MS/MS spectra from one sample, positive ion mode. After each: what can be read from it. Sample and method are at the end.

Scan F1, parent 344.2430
67.0549;20[C5H7+] 81.0703;22[C6H9+] 93.0704;23[C7H9+] 107.0857;26[C8H11+] 121.1012;42[C9H13+] 135.1170;25[C10H15+] 263.2007;29[C17H27O2+ (CH7NO3 lost)] 273.1841;49[C18H25O2+ (H9NO3 lost)] 291.1948;100[C18H27O3+ (2 H2O + NH3 lost)] 309.2052;60[C18H29O4+ (H2O + NH3 lost)]
Best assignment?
C18H34NO5+; most likely C18H30O5 as [M+NH4]+. No structure assigned. tR 197 s.

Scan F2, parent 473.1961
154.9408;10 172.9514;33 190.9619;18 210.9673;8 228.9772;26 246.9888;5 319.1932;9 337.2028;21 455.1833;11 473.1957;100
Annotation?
Unknown. tR 288 s.

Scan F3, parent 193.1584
95.0861;31[C7H11+ (C6H10O lost)] 107.0859;25[C8H11+ (C5H10O lost)] 107.9601;42 109.1014;43[C8H13+ (C5H8O lost)] 119.0856;50[C9H11+ (C4H10O lost)] 121.1015;18[C9H13+ (C4H8O lost)] 133.1009;23[C10H13+ (C3H8O lost)] 135.1168;100[C10H15+ (C3H6O lost)] 175.1480;34[C13H19+ (H2O lost)] 193.1585;44[precursor]
What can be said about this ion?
The ion is C13H21O+. tR 133 s.

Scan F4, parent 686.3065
71.0500;9[C4H7O+] 85.0292;11[C4H5O2+] 103.9353;4 189.0916;14[C12H13O2+] 203.1052;5 219.1014;100[C13H15O3+] 237.1127;6[C13H17O4+] 342.2509;4 468.4753;4
Best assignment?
C32H48NO15+; most likely C32H44O15 as [M+NH4]+. No structure assigned. tR 94 s.
Chance of each structure for C32H44O15 [M+NH4]+: 0.16 COc1cc(C2c3cc(O)c(OC)cc3CC(CO)C2COC2OC(COC3OC(C)C(O)C(O)C3O)C(O)C(O)C2O)ccc1O; 0.06 COc1cc(C2Oc3c(OC)cc(CCCO)cc3C2COC2OC(COC3OC(C)C(O)C(O)C3O)C(O)C(O)C2O)ccc1O; 0.04 COc1cc(C2c3cc(O)c(OC)cc3CC(COC3OC(COC4OC(C)C(O)C(O)C4O)C(O)C(O)C3O)C2CO)ccc1O; 0.74 none of these

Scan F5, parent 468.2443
121.0650;55[C8H9O+] 147.1170;30[C11H15+] 175.1115;29[C12H15O+] 193.1226;28[C12H17O2+] 199.1122;29[C14H15O+] 217.1223;95[C14H17O2+] 235.1329;99[C14H19O3+] 253.1433;100[C14H21O4+] 271.1541;41[C14H23O5+] 289.1643;87[C14H25O6+]
Which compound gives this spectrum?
C20H38NO11+; most likely C20H34O11 as [M+NH4]+. No structure assigned. tR 88 s.

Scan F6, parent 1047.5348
85.0290;100[C4H5O2+] 97.0287;12[C5H5O2+] 127.0389;10[C6H7O3+] 129.0546;30[C6H9O3+] 147.0650;12[C6H11O4+] 157.1008;16[C12H13+] 253.1948;33[C19H25+] 271.2051;28[C19H27O+] 415.3193;26[C27H43O3+] 1047.5353;21[precursor]
Which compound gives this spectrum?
The ion is C51H83O22+. Class: Steroids and steroid derivatives. tR 128 s.

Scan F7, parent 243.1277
70.0737;3 73.9458;3 106.9793;3 111.0911;3 158.0744;11[C6H12N3S+ (C4H7NO lost)] 170.0748;84[C7H12N3S+ (C3H7NO lost)] 188.0851;24[C7H14N3OS+ (C3H5N lost)] 198.0696;99[C8H12N3OS+ (C2H7N lost)] 219.9674;4 243.1274;100[precursor]
What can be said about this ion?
C10H19N4OS+; most likely C10H18N4OS as [M+H]+. No structure assigned. tR 85 s.
Chance of each structure for C10H18N4OS [M+H]+: 0.31 CCNC(=O)CSc1n[nH]c(C(C)(C)C)n1; 0.25 CN(C)C(=O)CSc1n[nH]c(C(C)(C)C)n1; 0.44 none of these

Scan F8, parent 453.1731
87.0562;2 91.9684;2 129.8336;2 185.0426;4[C6H10NaO5+] 195.9983;2[C6H5NaO6+•] 203.0533;11[C6H12NaO6+] 247.1296;3[C13H20NaO3+] 291.1211;14[C14H20NaO5+] 341.3111;2 453.1738;100[precursor]
Which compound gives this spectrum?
C20H30NaO10+; most likely C20H30O10 as [M+Na]+. No structure assigned. tR 106 s.

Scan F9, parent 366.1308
79.0266;5 100.1124;100[C6H14N+] 103.0544;4[C8H7+] 119.0107;4[C5H4NaO2+] 126.1279;7[C8H16N+] 165.1559;5 366.1311;89[precursor]
What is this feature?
C19H21NNaO5+; most likely C19H21NO5 as [M+Na]+. No structure assigned. Class: Cinnamic acids and derivatives. This ion alone may not settle the call. tR 121 s.

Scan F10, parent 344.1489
89.0385;1 117.0334;4 145.0282;39[C9H5O2+] 145.0646;2 149.0592;2 175.0388;2 177.0543;100[C10H9O3+] 207.0647;3 312.1221;18[C18H18NO4+ (CH4O lost)]
Identity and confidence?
C19H22NO5+; most likely C19H21NO5 as [M+H]+. No structure assigned. Class: Cinnamic acids and derivatives. tR 121 s.
Chance of each structure for C19H21NO5 [M+H]+: 0.46 COc1cc(C=CC(=O)NCC(OC)c2ccc(O)cc2)ccc1O; 0.54 none of these

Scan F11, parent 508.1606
119.0496;16[C8H7O+] 136.0760;81[C8H10NO+] 249.0547;13[C16H9O3+] 251.0706;29[C16H11O3+] 277.0503;22[C17H9O4+] 283.0964;10[C17H15O4+] 309.0762;100[C18H13O5+] 327.0869;11[C18H15O6+] 472.1398;44[C27H22NO7+ (2 H2O lost)] 490.1512;17[C27H24NO8+ (H2O lost)]
What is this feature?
C27H26NO9+; most likely C27H25NO9 as [M+H]+. No structure assigned. tR 99 s.

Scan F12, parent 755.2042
81.0341;3 85.0293;10[C4H5O2+] 97.0290;6[C5H5O2+] 99.0448;5[C5H7O2+] 103.0394;9[C4H7O3+] 109.0286;5[C6H5O2+] 127.0394;18[C6H7O3+] 145.0500;7[C6H9O4+] 271.0598;14[C15H11O5+] 287.0550;100[C15H11O6+]
Identity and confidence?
[M+H]+ of C33H38O20: CC(O)(CC(=O)O)CC(=O)OCC1OC(Oc2c(-c3ccc(O)cc3)oc3cc(OC4OC(CO)C(O)C(O)C4O)cc(O)c3c2=O)C(O)C(O)C1O, or an isomer much like it. tR 86 s.

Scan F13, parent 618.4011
85.0292;18[C4H5O2+] 109.1018;15[C8H13+] 114.0919;100[C6H12NO+] 121.1015;15[C9H13+] 147.1169;17[C11H15+] 157.1016;35[C12H13+] 159.1169;17[C12H15+] 253.1953;93[C19H25+] 271.2062;26[C19H27O+] 618.4011;56[precursor]
What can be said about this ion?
C35H56NO8+; most likely C35H55NO8 as [M+H]+. No structure assigned. Class: Steroids and steroid derivatives. tR 143 s.
Chance of each structure for C35H55NO8 [M+H]+: 0.21 CC(=O)N1CC(C)CCC12OC1CC3C4CC=C5CC(OC6OC(CO)C(O)C(O)C6O)CCC5(C)C4CCC3(C)C1C2C (in silico); 0.79 none of these

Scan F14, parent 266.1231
81.0703;17[C6H9+] 87.0082;100[C3H3O3+] 99.0808;14[C6H11O+] 105.0185;96[C3H5O4+] 109.0650;17[C7H9O+] 123.0439;27[C7H7O2+] 127.0755;41[C7H11O2+] 145.0854;17[C7H13O3+] 222.1115;11 231.0859;77[C10H15O6+ (H2O + NH3 lost)]
What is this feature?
C10H20NO7+; most likely C10H16O7 as [M+NH4]+. No structure assigned. tR 77 s.

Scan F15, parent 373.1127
57.0344;1 85.0290;3[C4H5O2+] 95.0133;2[C5H3O2+] 95.0496;3[C6H7O+] 105.0339;100[C7H5O+] 123.0440;4[C7H7O2+] 131.0344;1 141.0183;6[C6H5O4+] 179.0701;29[C10H11O3+] 197.0808;18[C10H13O4+]
Annotation?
C16H20O10, seen as [M+H]+. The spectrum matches 6-(3-benzoyloxy-2-hydroxypropoxy)-3,4,5-trihydroxyoxane-2-carboxylic acid, C(OC(=O)c1ccccc1)C(O)COC1OC(C(=O)O)C(O)C(O)C1O (MSI level 2). A positional isomer or stereoisomer could give the same spectrum. (Organic oxygen compounds > Organooxygen compounds). tR 75 s.

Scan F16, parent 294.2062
57.0709;32[C4H9+] 125.0265;3 161.0962;46[C11H13O+] 165.0550;20[C9H9O3+] 175.1124;12[C12H15O+] 179.1066;11[C11H15O2+] 203.1069;40 221.1173;100[C13H17O3+ (C4H11N lost)] 277.1797;8[C17H25O3+ (NH3 lost)] 294.2068;5[precursor]
Which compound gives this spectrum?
The ion is C17H28NO3+. tR 267 s.

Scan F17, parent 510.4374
57.0709;22[C4H9+] 71.0864;21[C5H11+] 85.1020;12[C6H13+] 89.0605;100 107.0708;6[C4H11O3+] 133.0862;40 177.1128;10 283.1757;24[C12H27O7+] 493.4116;39[C27H57O7+ (NH3 lost)] 510.4379;13[precursor]
What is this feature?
C27H60NO7+; most likely C27H56O7 as [M+NH4]+. No structure assigned. Class: Organooxygen compounds. tR 378 s.
Chance of each structure for C27H56O7 [M+NH4]+: 0.50 CCCCCCCCCCCCCCCOCCOCCOCCOCCOCCOCCO; 0.50 none of these

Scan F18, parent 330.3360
57.0706;5[C4H9+] 70.0658;6 71.0861;3[C5H11+] 88.0760;17 103.8498;3 106.0863;12 140.9300;2 237.9059;3 312.3261;5[C20H42NO+ (H2O lost)] 330.3359;100[precursor]
What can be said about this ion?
The ion is C20H44NO2+. tR 273 s.

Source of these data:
Species: Solanum tuberosum
MS platform: Orbitrap
Study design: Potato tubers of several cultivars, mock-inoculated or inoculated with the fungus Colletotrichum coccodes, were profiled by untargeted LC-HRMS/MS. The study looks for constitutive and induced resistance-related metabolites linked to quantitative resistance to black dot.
Material: tuber skin (periderm)
Extract: methanol with 1% acetic acid
Tags: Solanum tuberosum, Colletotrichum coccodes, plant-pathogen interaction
